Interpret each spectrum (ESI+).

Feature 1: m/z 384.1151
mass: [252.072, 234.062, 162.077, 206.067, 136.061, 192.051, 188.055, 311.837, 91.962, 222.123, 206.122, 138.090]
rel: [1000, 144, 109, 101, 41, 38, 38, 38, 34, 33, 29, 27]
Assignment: Putatively S-N6-succinyladenosine (C14H17N5O8, [M+H]+): O=C(O)CC(Nc1ncnc2c1ncn2C1OC(CO)C(O)C1O)C(=O)O. Belongs to Nucleosides, nucleotides, and analogues > Purine nucleosides. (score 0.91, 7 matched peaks). Eluted at 219 s.
Assigned peaks: 252.072 C9H10N5O4+ from *n1cnc2c(NC(CC(=O)O)C(=O)O)ncnc21; 234.062 C9H8N5O3+; 206.067 C8H8N5O2+; 192.051 C7H6N5O2+; 162.077 C7H8N5+; 136.061 C5H6N5+ protonated adenine

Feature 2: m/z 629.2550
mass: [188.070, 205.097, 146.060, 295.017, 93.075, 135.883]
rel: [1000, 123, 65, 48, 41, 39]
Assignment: Not annotated. Eluted at 223 s.

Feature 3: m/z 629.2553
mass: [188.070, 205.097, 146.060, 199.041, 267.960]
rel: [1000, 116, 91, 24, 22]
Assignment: Unknown. Eluted at 227 s.

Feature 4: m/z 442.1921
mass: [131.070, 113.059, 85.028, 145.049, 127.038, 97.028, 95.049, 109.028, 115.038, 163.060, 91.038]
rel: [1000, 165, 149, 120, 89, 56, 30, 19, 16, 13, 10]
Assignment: Ion C17H32NO12+, likely [M+NH4]+ of C17H28O12; structure open. (p = 0.99). Eluted at 228 s.
Assigned peaks: 145.049 C6H9O4+; 131.070 C6H11O3+; 127.038 C6H7O3+; 113.059 C6H9O2+; 97.028 C5H5O2+; 85.028 C4H5O2+

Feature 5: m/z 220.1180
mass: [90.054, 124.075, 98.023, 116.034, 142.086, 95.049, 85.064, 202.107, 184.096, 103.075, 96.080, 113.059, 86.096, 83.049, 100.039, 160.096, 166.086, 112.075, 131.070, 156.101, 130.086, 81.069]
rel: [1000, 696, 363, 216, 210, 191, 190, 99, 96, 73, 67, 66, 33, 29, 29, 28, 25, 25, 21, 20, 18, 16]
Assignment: Neutral formula C9H17NO5 ([M+H]+); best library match pantothenic acid, SMILES CC(C)(CO)C(O)C(=O)NCCC(=O)O. Belongs to Organooxygen compounds. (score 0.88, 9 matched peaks). Eluted at 233 s.
Assigned peaks: 202.107 C9H16NO4+ (H2O lost); 184.096 C9H14NO3+ (2 H2O lost); 142.086 C7H12NO2+ (C2H6O3 lost); 124.075 C7H10NO+ (C2H8O4 lost); 116.034 C4H6NO3+ from *C(=O)NCCC(=O)O; 98.023 C4H4NO2+; 95.049 C6H7O+; 90.054 C3H8NO2+; 85.064 C5H9O+

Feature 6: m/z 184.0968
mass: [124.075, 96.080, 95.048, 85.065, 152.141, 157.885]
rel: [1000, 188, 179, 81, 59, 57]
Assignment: Composition C9H14NO3+; not identified further. May be an in-source fragment. (p = 1.00). Eluted at 235 s.
Assigned peaks: 124.075 C7H10NO+ (C2H4O2 lost); 96.080 C6H10N+ (C3H4O3 lost); 95.048 C6H7O+ (C3H7NO2 lost); 85.065 C5H9O+ (C4H5NO2 lost)

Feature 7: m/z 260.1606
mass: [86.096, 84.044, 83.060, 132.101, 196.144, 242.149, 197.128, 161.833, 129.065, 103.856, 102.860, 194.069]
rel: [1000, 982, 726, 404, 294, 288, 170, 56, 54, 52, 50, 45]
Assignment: Ion C11H22N3O4+, likely [M+H]+ of C11H21N3O4; structure open. Likely class: Carboxylic acids and derivatives. (p = 0.99). Eluted at 246 s.
Chance of each structure for C11H21N3O4 [M+H]+: Gln-Leu, CC(C)CC(NC(=O)C(N)CCC(N)=O)C(=O)O (0.08); Gln-Ile, CCC(C)C(NC(=O)C(N)CCC(N)=O)C(=O)O (0.03); not listed (0.89)
Assigned peaks: 242.149 C11H20N3O3+ (H2O lost); 197.128 C10H17N2O2+ (CH5NO2 lost); 196.144 C10H18N3O+ (CH2O2 + H2O lost); 132.101 C6H14NO2+; 129.065 C5H9N2O2+; 86.096 C5H12N+; 84.044 C4H6NO+; 83.060 C4H7N2+

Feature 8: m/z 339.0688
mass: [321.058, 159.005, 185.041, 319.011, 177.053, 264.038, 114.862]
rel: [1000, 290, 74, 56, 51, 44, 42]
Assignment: Ion C13H16NaO9+, likely [M+Na]+ of C13H16O9; structure open. (p = 0.99). Eluted at 259 s.
Assigned peaks: 321.058 C13H14NaO8+ (H2O lost); 185.041 C6H10NaO5+; 177.053 C10H9O3+; 159.005 C7H4NaO3+

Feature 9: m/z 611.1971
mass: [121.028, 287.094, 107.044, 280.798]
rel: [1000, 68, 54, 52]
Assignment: Composition C28H35O15+; not identified further. (p = 0.96). Eluted at 260 s.
Chance of each structure for C28H36O16 [M+H-H2O]+: CC1(O)CCC2C(C(=O)O)=COC(OC3OC(CO)C(O)C(O)C3OC3OCC(O)(COC(=O)c4ccc(O)cc4)C3O)C21 (0.10); not listed (0.90)
Assigned peaks: 121.028 C7H5O2+

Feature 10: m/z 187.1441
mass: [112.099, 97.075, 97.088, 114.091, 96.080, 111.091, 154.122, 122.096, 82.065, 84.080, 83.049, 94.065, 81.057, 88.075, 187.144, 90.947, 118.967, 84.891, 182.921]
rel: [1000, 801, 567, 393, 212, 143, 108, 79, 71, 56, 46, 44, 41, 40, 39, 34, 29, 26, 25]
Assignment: Ion C9H19N2O2+, likely [M+H]+ of C9H18N2O2; structure open. (p = 0.91). Eluted at 267 s.
Assigned peaks: 187.144 C9H19N2O2+ (precursor); 122.096 C8H12N+ (CH7NO2 lost); 114.091 C6H12NO+ (C3H7NO lost); 111.091 C6H11N2+ (C3H8O2 lost); 97.075 C5H9N2+ (C4H10O2 lost); 96.080 C6H10N+ (C3H9NO2 lost); 94.065 C6H8N+ (C3H11NO2 lost); 84.080 C5H10N+; 83.049 C5H7O+; 82.065 C5H8N+

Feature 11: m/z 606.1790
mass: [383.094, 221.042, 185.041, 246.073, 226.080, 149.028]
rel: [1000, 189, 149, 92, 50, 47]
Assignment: No annotation. Eluted at 278 s.

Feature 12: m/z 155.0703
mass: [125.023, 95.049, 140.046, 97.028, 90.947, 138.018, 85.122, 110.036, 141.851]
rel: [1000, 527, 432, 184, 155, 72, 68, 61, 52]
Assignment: Ion C8H11O3+, likely [M+H]+ of C8H10O3; structure open. Likely class: Phenols. (p = 1.00). Eluted at 280 s.
Chance of each structure for C8H10O3 [M+H]+: Syringol, COc1cccc(OC)c1O (0.25); 2,5-Dimethoxyphenol, COc1ccc(OC)c(O)c1 (0.13); 2,4-dimethoxycyclohexa-2,4-dien-1-one, COC1=CCC(=O)C(OC)=C1 (0.06); 3,4-dimethoxycyclohexa-2,5-dien-1-one, COC1=CC(=O)C=CC1OC (0.06); not listed (0.50)
Assigned peaks: 140.046 C7H8O3+•; 125.023 C6H5O3+ (C2H6 lost); 97.028 C5H5O2+ (C3H6O lost); 95.049 C6H7O+ (C2H4O2 lost)

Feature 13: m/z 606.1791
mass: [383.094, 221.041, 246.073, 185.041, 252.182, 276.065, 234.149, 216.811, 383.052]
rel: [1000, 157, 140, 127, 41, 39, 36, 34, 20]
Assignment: Unassigned. Eluted at 281 s.

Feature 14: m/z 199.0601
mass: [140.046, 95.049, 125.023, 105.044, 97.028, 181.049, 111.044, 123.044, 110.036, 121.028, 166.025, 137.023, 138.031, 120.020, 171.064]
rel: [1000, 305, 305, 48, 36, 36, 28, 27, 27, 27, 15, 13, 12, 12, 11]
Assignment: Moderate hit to Syringic acid, COc1cc(C(=O)O)cc(OC)c1O; C9H10O5 as [M+H]+. The formula is firmer than the structure. Compound class: Benzenoids / Benzene and substituted derivatives. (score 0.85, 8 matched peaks). Eluted at 281 s.
Assigned peaks: 181.049 C9H9O4+ (H2O lost); 140.046 C7H8O3+•; 125.023 C6H5O3+ (C3H6O2 lost); 123.044 C7H7O2+ (C2H4O3 lost); 121.028 C7H5O2+ (C2H6O3 lost); 111.044 C6H7O2+ (C3H4O3 lost); 97.028 C5H5O2+; 95.049 C6H7O+

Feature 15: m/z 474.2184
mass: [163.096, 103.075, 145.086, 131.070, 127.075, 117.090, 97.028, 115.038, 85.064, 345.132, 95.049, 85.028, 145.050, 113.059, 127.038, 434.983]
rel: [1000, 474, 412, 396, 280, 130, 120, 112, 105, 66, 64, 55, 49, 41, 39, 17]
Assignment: Ion C18H36NO13+, likely [M+NH4]+ of C18H32O13; structure open. (p = 0.97). Eluted at 309 s.
Assigned peaks: 163.096 C7H15O4+; 145.086 C7H13O3+; 145.050 C6H9O4+; 131.070 C6H11O3+; 127.075 C7H11O2+; 117.090 C6H13O2+; 115.038 C5H7O3+; 113.059 C6H9O2+; 103.075 C5H11O2+; 97.028 C5H5O2+; 95.049 C6H7O+; 85.064 C5H9O+; 85.028 C4H5O2+

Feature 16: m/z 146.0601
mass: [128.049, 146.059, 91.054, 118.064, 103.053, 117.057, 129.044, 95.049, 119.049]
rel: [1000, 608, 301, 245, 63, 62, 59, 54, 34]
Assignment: Composition C9H8NO+; not identified further. Likely class: Isoquinolines and derivatives. May be an in-source fragment. (p = 1.00). Eluted at 328 s.
Assigned peaks: 146.059 C9H8NO+ (precursor); 128.049 C9H6N+ (H2O lost); 118.064 C8H8N+ (CO lost); 103.053 C8H7+ (HNCO lost); 91.054 C7H7+ (C2HNO lost)

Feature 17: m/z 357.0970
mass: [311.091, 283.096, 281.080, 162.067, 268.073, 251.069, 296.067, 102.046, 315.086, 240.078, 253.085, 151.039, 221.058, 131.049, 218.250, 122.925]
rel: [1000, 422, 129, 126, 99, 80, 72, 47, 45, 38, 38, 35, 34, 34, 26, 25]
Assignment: Composition C19H17O7+; not identified further. (p = 1.00). Eluted at 330 s.
Assigned peaks: 315.086 C17H15O6+ (C2H2O lost); 311.091 C18H15O5+ (CH2O2 lost); 283.096 C17H15O4+ (C2H2O3 lost); 281.080 C17H13O4+ (C2H4O3 lost); 251.069 C16H11O3+; 162.067 C10H10O2+•

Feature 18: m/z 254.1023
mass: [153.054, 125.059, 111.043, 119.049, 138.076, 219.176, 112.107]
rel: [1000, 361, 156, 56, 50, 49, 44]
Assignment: Composition C12H16NO5+; not identified further. (p = 1.00). Eluted at 332 s.
Assigned peaks: 153.054 C8H9O3+; 138.076 C4H12NO4+; 125.059 C7H9O2+; 119.049 C8H7O+; 111.043 C6H7O2+

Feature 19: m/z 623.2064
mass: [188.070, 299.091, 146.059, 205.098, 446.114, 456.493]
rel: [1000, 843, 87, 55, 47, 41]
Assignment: No confident match or formula. Eluted at 334 s.

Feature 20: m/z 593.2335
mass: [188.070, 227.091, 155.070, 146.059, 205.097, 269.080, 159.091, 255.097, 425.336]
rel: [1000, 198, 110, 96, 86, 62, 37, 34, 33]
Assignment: Unknown. Eluted at 337 s.

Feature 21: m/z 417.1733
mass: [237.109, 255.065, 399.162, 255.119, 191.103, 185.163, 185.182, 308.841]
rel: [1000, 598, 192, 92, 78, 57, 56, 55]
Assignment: Not annotated. Eluted at 337 s.

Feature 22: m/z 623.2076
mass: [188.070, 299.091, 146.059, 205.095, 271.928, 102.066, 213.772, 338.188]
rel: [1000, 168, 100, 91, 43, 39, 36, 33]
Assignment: Not annotated. Eluted at 339 s.

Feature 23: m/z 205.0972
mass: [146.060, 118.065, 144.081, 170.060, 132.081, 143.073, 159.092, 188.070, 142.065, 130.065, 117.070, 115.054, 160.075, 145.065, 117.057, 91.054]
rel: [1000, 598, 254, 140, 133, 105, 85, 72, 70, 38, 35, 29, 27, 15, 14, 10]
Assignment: C11H12N2O2, seen as [M+H]+. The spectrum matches Tryptophan, NC(Cc1c[nH]c2ccccc12)C(=O)O (MSI level 2). Belongs to Organoheterocyclic compounds > Indoles and derivatives. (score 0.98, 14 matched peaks). Eluted at 343 s.
Assigned peaks: 188.070 C11H10NO2+ (NH3 lost); 170.060 C11H8NO+ (H2O + NH3 lost); 160.075 C10H10NO+ (CH3NO lost); 159.092 C10H11N2+ tryptophan immonium; 146.060 C9H8NO+ (C2H5NO lost); 144.081 C10H10N+ (CH3NO2 lost); 143.073 C10H9N+•; 142.065 C10H8N+ (CH5NO2 lost); 132.081 C9H10N+ from *Cc1c[nH]c2ccccc12; 130.065 C9H8N+ indolylmethyl (quinolinium); 118.065 C8H8N+ from *c1c[nH]c2ccccc12; 117.070 C9H9+ (C2H4N2O2 lost); 115.054 C9H7+ (C2H6N2O2 lost); 91.054 C7H7+

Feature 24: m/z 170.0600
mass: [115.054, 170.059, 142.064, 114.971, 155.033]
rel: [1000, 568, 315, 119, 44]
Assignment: Composition C11H8NO+; not identified further. (p = 1.00). Eluted at 343 s.
Chance of each structure for C11H9NO2 [M+H-H2O]+: Indoleacrylic acid, O=C(O)C=Cc1c[nH]c2ccccc12 (0.30); 3-amino-2-naphthoic acid, Nc1cc2ccccc2cc1C(=O)O (0.04); not listed (0.66)
Assigned peaks: 170.059 C11H8NO+ (precursor); 142.064 C10H8N+ (CO lost); 115.054 C9H7+ (C2HNO lost)

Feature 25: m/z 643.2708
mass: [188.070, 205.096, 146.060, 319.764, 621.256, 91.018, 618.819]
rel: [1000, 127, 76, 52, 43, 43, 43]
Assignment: No confident match or formula. Eluted at 345 s.

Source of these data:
Organism or sample type: Sorghum bicolor
Instrument: Orbitrap Fusion
Material: root
Method: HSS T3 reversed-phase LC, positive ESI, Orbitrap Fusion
Strain: accession PI29
Dataset: Sorghum Root Metabolomics
Keywords: Sorghum, root, plant
Repository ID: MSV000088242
